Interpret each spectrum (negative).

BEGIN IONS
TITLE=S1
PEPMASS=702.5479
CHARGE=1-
255.2332 100 C16H31O2-
256.2371 2
464.3143 6 C23H47NO6P-
702.5460 4 precursor
END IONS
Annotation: Ion formula C39H77NO7P-; adduct and structure open.

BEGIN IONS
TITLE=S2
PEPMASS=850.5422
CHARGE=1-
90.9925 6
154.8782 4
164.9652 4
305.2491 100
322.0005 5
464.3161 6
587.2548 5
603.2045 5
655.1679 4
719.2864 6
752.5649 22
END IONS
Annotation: No annotation.

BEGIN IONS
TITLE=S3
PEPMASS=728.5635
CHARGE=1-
281.2489 100 C18H33O2-
309.2805 42 C20H37O2-
446.3037 2
464.3158 6 C23H47NO6P-
728.5657 12 precursor
END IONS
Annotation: Ion formula C41H79NO7P-; adduct and structure open.

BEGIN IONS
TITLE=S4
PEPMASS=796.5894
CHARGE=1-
140.0118 4 C2H7NO4P-
196.0392 2
281.2485 19 C18H33O2-
283.2645 42 C18H35O2-
333.2802 100 C22H37O2-
334.2830 2
480.3096 5 C23H47NO7P-
728.5604 4 C41H79NO7P-
796.5960 8 precursor
END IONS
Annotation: Level 3: PE 18:0_22:3 | C45H84NO8P | [M-H]-. Double-bond positions are not determined.

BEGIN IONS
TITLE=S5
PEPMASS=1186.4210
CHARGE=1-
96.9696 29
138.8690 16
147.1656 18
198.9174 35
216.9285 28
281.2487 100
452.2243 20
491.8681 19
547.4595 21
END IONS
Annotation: Not annotated.

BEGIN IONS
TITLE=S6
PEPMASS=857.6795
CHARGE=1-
78.9587 30 O3P-
139.1504 3
168.0434 68 C4H11NO4P-
352.0219 3
464.4579 4
797.6568 100 C46H90N2O6P-
798.6550 6
END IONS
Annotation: [M+HCOO]- of SM 42:2;O2, C47H93N2O6P (rule-based lipid annotation).

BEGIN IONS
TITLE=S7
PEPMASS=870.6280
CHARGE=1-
78.9588 27 O3P-
96.9698 15 H2O4P-
152.9958 59 C3H6O5P-
281.2490 40 C18H33O2-
281.2769 3
365.3427 100 C24H45O2-
366.3460 4
417.2406 9 C21H38O6P-
460.8232 2
501.3356 40 C27H50O6P-
519.3442 10 C27H52O7P-
783.5938 38
870.6174 2 precursor
END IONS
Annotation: Lipid: PS 18:1_24:1 (C48H90NO10P, [M-H]-).

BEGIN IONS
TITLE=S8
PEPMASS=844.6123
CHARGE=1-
78.9587 21 O3P-
152.9959 46 C3H6O5P-
281.2485 39 C18H33O2-
283.2641 7 C18H35O2-
307.2640 4
339.2869 4
339.3271 100 C22H43O2-
417.2428 3
475.3195 32 C25H48O6P-
493.3304 9 C25H50O7P-
757.5781 31
844.6062 4 precursor
END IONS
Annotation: Level 3: PS 18:1_22:0 | C46H88NO10P | [M-H]-. Chain lengths come from the fragments; sn-positions and double-bond positions are open.

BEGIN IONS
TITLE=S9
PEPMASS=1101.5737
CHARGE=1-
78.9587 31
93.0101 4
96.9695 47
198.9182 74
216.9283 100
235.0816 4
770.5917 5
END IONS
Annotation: Unknown.

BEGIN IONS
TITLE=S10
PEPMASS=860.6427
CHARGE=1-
84.9357 16
107.9108 17
182.0903 19
255.2322 29 C16H31O2-
281.2487 89 C18H33O2-
283.2642 60 C18H35O2-
309.2810 100 C20H37O2-
311.2946 20 C20H39O2-
337.3121 73 C22H41O2-
400.1302 16 C18H25O8P-•
545.5831 17
708.6716 17
800.6213 32
END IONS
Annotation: [M+HCOO]- of PC 38:1, C46H90NO8P (rule-based lipid annotation). Only the total of carbons and double bonds is known.

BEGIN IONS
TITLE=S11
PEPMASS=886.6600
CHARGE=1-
90.9401 5
96.9696 9 H2O4P-
182.1864 4
204.8441 5
281.2487 100 C18H33O2-
305.2540 4
309.2799 7 C20H37O2-
334.0553 5
337.3122 33 C22H41O2-
363.3300 6
457.4857 6
467.0428 6
495.2995 6
826.6367 21 C47H89NO8P-
END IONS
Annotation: PC 18:1_22:1, C48H92NO8P, [M+HCOO]-; phosphatidylcholine by its class-specific fragments.

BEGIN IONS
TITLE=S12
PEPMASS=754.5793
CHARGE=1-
140.0116 2
279.2323 7 C18H31O2-
307.2647 100 C20H35O2-
308.2692 5
464.3151 8 C23H47NO6P-
754.5776 8 precursor
END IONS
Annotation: Lipid PE O-38:3 (C43H82NO7P, [M-H]-); chains and positions are not fixed.

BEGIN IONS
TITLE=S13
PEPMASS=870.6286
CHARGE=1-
78.9587 15 O3P-
96.9697 15 H2O4P-
152.9959 77 C3H6O5P-
281.2495 44 C18H33O2-
365.3418 100 C24H45O2-
442.8085 16
460.8162 16
478.8267 15
501.3331 32
549.1800 10
550.7344 10
576.8093 16
582.4111 10
783.5937 46
END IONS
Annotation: Head-group and chain ions give phosphatidylserine: PS 18:1_24:1, C48H90NO10P, [M-H]-. Double-bond positions are not determined.

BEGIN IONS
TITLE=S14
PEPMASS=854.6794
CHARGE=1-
71.0135 39 C3H3O2-
89.0243 100 C3H5O3-
101.0246 32 C4H5O3-
113.0246 32 C5H5O3-
119.0352 40 C4H7O4-
134.9835 23
154.1445 23
587.4625 23
642.9640 22
646.6169 56 C42H80NO3-
808.6753 45
END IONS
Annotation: Ion formula C49H92NO10-; adduct and structure open.

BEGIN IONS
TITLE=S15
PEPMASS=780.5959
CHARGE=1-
227.0987 2
255.0523 2
305.2488 10 C20H33O2-
333.2802 100 C22H37O2-
338.7348 3
346.9048 2
411.6773 2
432.1652 2
446.3079 3
464.3164 4
606.7811 3
780.5986 4 precursor
END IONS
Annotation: C45H83NO7P-; most likely C45H84NO7P as [M-H]-. No structure assigned. Class: Glycerophospholipids.

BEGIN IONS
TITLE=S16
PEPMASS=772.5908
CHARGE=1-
78.9588 8 O3P-
96.9697 10 H2O4P-
140.0112 6 C2H7NO4P-
281.2494 31 C18H33O2-
283.2651 43 C18H35O2-
309.2802 100 C20H37O2-
311.2981 7
424.7965 11
442.8082 32
460.8195 28
478.8285 27
522.7742 6
705.7376 6
772.5867 7 precursor
END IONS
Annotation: phosphatidylethanolamine; PE 18:0_20:1; C43H84NO8P; [M-H]-.

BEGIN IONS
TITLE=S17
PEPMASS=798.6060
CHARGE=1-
281.2489 100 C18H33O2-
282.2528 3
283.2659 2
309.2814 3
337.3108 33 C22H41O2-
798.6091 8 precursor
END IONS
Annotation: Ion formula C45H85NO8P-; adduct and structure open.

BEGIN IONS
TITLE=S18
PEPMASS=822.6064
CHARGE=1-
59.0137 4 C2H3O2-
78.9589 4 O3P-
112.9053 4
130.1509 4
238.9199 4
303.2332 100 C20H31O2-
339.3279 53 C22H43O2-
418.9687 5
822.6107 10 precursor
END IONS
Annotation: C47H85NO8P-; most likely C47H86NO8P as [M-H]-. No structure assigned.

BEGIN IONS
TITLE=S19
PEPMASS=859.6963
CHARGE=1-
78.9588 31 O3P-
168.0430 58 C4H11NO4P-
194.9469 12
242.1983 8
329.8315 9
799.6724 100 C46H92N2O6P-
END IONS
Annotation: sphingomyelin; SM 42:1;O2; C47H95N2O6P; [M+HCOO]-.

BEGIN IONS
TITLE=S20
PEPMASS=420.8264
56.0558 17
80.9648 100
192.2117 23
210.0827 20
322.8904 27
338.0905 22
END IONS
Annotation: Unassigned.

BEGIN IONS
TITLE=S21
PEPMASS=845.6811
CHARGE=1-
69.0214 7
78.9588 40 O3P-
85.0505 7
168.0434 77 C4H11NO4P-
188.8339 10
211.8207 8
281.2474 9
426.3252 8
476.0047 8
481.8003 8
487.7812 11
700.7040 9
785.6547 100 C45H90N2O6P-
842.2567 9
END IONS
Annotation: Fragments are those of a sphingomyelin. Mass fits SM 41:1;O2, C46H93N2O6P, as [M+HCOO]-.

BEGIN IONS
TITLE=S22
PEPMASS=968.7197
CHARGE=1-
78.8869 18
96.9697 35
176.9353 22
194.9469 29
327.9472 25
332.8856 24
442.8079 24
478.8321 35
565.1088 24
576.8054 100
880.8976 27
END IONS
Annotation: Unassigned.

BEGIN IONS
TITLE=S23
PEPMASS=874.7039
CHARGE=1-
63.9058 11
71.0134 18 C3H3O2-
89.0242 100 C3H5O3-
101.0246 27 C4H5O3-
119.0349 51 C4H7O4-
289.8270 12
422.3984 42
600.5944 15 C37H78NO4-
666.6376 24
684.5062 21
828.6945 20 C48H94NO9-
END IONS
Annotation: C49H96NO11-; most likely C48H95NO9 as [M+HCOO]-. No structure assigned.

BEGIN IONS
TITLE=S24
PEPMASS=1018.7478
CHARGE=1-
71.0134 12 C3H3O2-
89.0244 39 C3H5O3-
96.9699 11
101.0246 27 C4H5O3-
113.0248 20 C5H5O3-
119.0351 25 C4H7O4-
160.9226 10
179.0559 17 C6H11O6-
230.1584 12
424.3147 13 C32H40-•
470.7976 12
972.7362 100 C54H102NO13-
END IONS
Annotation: C55H104NO15-; most likely C54H103NO13 as [M+HCOO]-. No structure assigned. Class: Sphingolipids.

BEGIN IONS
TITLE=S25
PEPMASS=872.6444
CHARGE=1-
61.0748 3
78.9587 21 O3P-
87.9265 4
99.0708 4
119.9901 4
152.9957 57 C3H6O5P-
281.2489 40 C18H33O2-
308.7390 5
367.3583 100 C24H47O2-
503.3526 28 C27H52O6P-
520.7150 4
521.3638 9
626.6599 4 C44H84N-
785.6152 30
END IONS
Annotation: C48H91NO10P-; most likely C48H92NO10P as [M-H]-. No structure assigned. Class: Glycerophospholipids.

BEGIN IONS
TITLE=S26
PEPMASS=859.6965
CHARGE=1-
78.9588 20 O3P-
96.9696 3
168.0434 59 C4H11NO4P-
194.9466 4
389.7167 2
799.6729 100 C46H92N2O6P-
800.6809 5
END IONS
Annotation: Level 3: SM 42:1;O2 | C47H95N2O6P | [M+HCOO]-.

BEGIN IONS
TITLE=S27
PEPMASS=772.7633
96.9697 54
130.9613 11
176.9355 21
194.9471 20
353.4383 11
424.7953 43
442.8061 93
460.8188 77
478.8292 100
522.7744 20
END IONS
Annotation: No annotation.

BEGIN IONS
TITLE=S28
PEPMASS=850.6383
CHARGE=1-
95.8724 4
159.1668 5
259.2417 5
303.2331 100 C20H31O2-
304.2356 5
367.3572 62 C24H47O2-
445.4989 5
545.5736 5
564.4050 6 C29H59NO7P-
668.7722 5
850.6290 6 precursor
END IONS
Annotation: C49H89NO8P-; most likely C49H90NO8P as [M-H]-. No structure assigned. Class: Glycerophospholipids.

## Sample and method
Species: Homo sapiens
MS platform: Thermo Q Exactive Orbitrap
Strain: LNCaP AI
Method: negative polarity, reversed-phase C18
Extract: butanol-methanol (1:1)
Material: LNCaP AI cells
Run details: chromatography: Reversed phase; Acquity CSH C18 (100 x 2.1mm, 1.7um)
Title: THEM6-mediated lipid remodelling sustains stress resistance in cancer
